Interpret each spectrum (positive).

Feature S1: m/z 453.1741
453.173:20% [C20H30NaO10+ precursor]
278.144:7%
277.176:11%
277.141:100% [C14H22NaO4+]
259.130:27% [C14H20NaO3+]
237.149:6% [C14H21O3+]
225.186:6% [C14H25O2+]
217.032:26% [C6H10NaO7+]
215.141:8% [C13H20NaO+]
199.022:18% [C6H8NaO6+]
-> Ion C20H30NaO10+, likely [M+Na]+ of C20H30O10; structure open. Confidence 0.90. RT 3.7 min.

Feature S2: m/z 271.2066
271.206:82% [C19H27O+ precursor]
253.195:83% [C19H25+ (H2O lost)]
213.164:35% [C16H21+ (C3H6O lost)]
204.047:67%
135.117:36% [C10H15+]
130.050:34%
109.101:32% [C8H13+]
95.086:53% [C7H11+]
93.070:34% [C7H9+]
81.070:100% [C6H9+]
-> The ion is C19H27O+. Likely class: Steroids and steroid derivatives. Confidence 0.98. RT 3.7 min.
Candidates, with the chance of each: CC12CCC3C(=CC=C4CCCCC43C)C1CCC2=O as [M+H]+ 30%; CC12CCC3C(C(O)C=C4CCCCC43C)C1CCC2=O as [M+H-H2O]+ 11%; Dehydroepiandrosterone, CC12CCC3C(CC=C4CC(O)CCC43C)C1CCC2=O as [M+H-H2O]+ 8%; CC12CCC3C(CC(O)C4=CCCCC43C)C1CCC2=O as [M+H-H2O]+ 3%; not listed 48%

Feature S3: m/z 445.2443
251.201:100% [C16H27O2+]
233.190:58% [C16H25O+]
135.117:64% [C10H15+]
121.101:72% [C9H13+]
109.101:71% [C8H13+]
95.086:82% [C7H11+]
93.070:56% [C7H9+]
83.086:96% [C6H11+]
81.070:100% [C6H9+]
67.055:62% [C5H7+]
-> The ion is C22H37O9+. Confidence 0.96. RT 3.8 min.

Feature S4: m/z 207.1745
207.175:93% [C14H23O+ precursor]
189.164:100% [C14H21+ (H2O lost)]
147.117:36% [C11H15+ (C3H8O lost)]
133.101:49% [C10H13+ (C4H10O lost)]
119.086:37% [C9H11+ (C5H12O lost)]
109.101:35% [C8H13+ (C6H10O lost)]
107.086:29% [C8H11+]
95.086:34% [C7H11+]
84.960:53%
81.070:37% [C6H9+]
-> The ion is C14H23O+. May be an in-source fragment. Confidence 1.00. RT 3.8 min.

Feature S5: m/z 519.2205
519.221:44% [C25H36NaO10+ precursor]
344.192:10%
343.268:6%
343.188:100% [C19H28NaO4+]
342.265:15%
283.192:5% [C16H27O4+]
163.148:5% [C12H19+]
95.085:5% [C7H11+]
85.029:26% [C4H5O2+]
81.070:6% [C6H9+]
-> Ion C25H36NaO10+, likely [M+Na]+ of C25H36O10; structure open. Confidence 0.98. RT 3.8 min.
Candidates for C25H36O10 [M+Na]+, with the chance of each: alpha-CMBHC glucuronide, Cc1c(C)c2c(c(C)c1OC1OC(C(=O)O)C(O)C(O)C1O)CCC(C)(CCCC(C)C(=O)O)O2 10%; not listed 90%

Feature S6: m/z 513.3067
301.252:86% [C21H33O+]
283.242:100% [C21H31+]
257.226:28% [C19H29+]
165.091:27% [C10H13O2+]
151.112:44% [C10H15O+]
149.133:17% [C11H17+]
141.018:51% [C6H5O4+]
135.117:23% [C10H15+]
133.101:22% [C10H13+]
95.086:36% [C7H11+]
-> Ion C27H45O9+, likely [M+H]+ of C27H44O9; structure open. Likely class: Steroids and steroid derivatives. Confidence 0.98. RT 3.9 min.

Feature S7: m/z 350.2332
350.233:53% [C20H32NO4+ precursor]
291.159:10% [C17H23O4+ (C3H9N lost)]
162.136:3%
161.133:42% [C12H17+]
144.102:3%
99.081:5% [C6H11O+]
85.029:100% [C4H5O2+]
81.070:5% [C6H9+]
60.081:10% [C3H10N+]
-> The ion is C20H32NO4+. Likely class: Fatty Acyls. Confidence 1.00. RT 3.9 min.

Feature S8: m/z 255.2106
255.211:100% [C19H27+ precursor]
209.096:9%
199.148:13% [C15H19+ (C4H8 lost)]
173.133:12% [C13H17+ (C6H10 lost)]
161.133:8% [C12H17+ (C7H10 lost)]
159.117:14% [C12H15+ (C7H12 lost)]
147.117:12% [C11H15+]
145.101:22% [C11H13+]
107.086:7% [C8H11+]
81.070:7% [C6H9+]
-> The ion is C19H27+. Likely class: Steroids and steroid derivatives. Confidence 1.00. RT 3.9 min.

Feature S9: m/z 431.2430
431.243:27% [C25H35O6+ precursor]
256.214:9%
255.211:100% [C19H27+]
173.133:14% [C13H17+]
161.133:28% [C12H17+]
159.117:19% [C12H15+]
147.117:29% [C11H15+]
145.101:16% [C11H13+]
133.101:7% [C10H13+]
81.070:7% [C6H9+]
-> The ion is C25H35O6+. Likely class: Steroids and steroid derivatives. Confidence 1.00. RT 3.9 min.

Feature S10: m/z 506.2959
295.226:30% [C18H31O3+]
277.216:100% [C18H29O2+]
135.117:27% [C10H15+]
121.101:31% [C9H13+]
113.096:28% [C7H13O+]
109.101:26% [C8H13+]
107.086:21% [C8H11+]
95.086:55% [C7H11+]
93.070:21% [C7H9+]
81.070:27% [C6H9+]
-> Ion C24H44NO10+, likely [M+NH4]+ of C24H40O10; structure open. Confidence 0.95. RT 3.9 min.

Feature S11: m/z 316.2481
258.178:13%
137.060:12% [C8H9O2+]
94.032:39%
87.032:4%
86.032:32%
85.101:4%
85.029:100% [C4H5O2+]
77.006:40%
71.086:5% [C5H11+]
60.081:10% [C3H10N+]
-> Lipid: CAR 10:0 (C17H33NO4, [M+H]+). RT 3.9 min.

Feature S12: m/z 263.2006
263.200:71% [C17H27O2+ precursor]
149.133:100% [C11H17+]
135.117:38% [C10H15+]
127.075:31% [C7H11O2+]
121.101:68% [C9H13+]
107.086:53% [C8H11+]
95.086:40% [C7H11+]
93.070:40% [C7H9+]
85.065:39% [C5H9O+]
81.070:75% [C6H9+]
-> Precursor ion composition C17H27O2+; no structure assigned. RT 4.0 min.

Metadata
Organism or sample type: Homo sapiens
Mass spectrometer: Q Exactive
This injection: extract: methanol; method: C18 positive ESI, Q Exactive; clinical group: healthy; material: urine
Project: Amerindians UrbanizationGradient
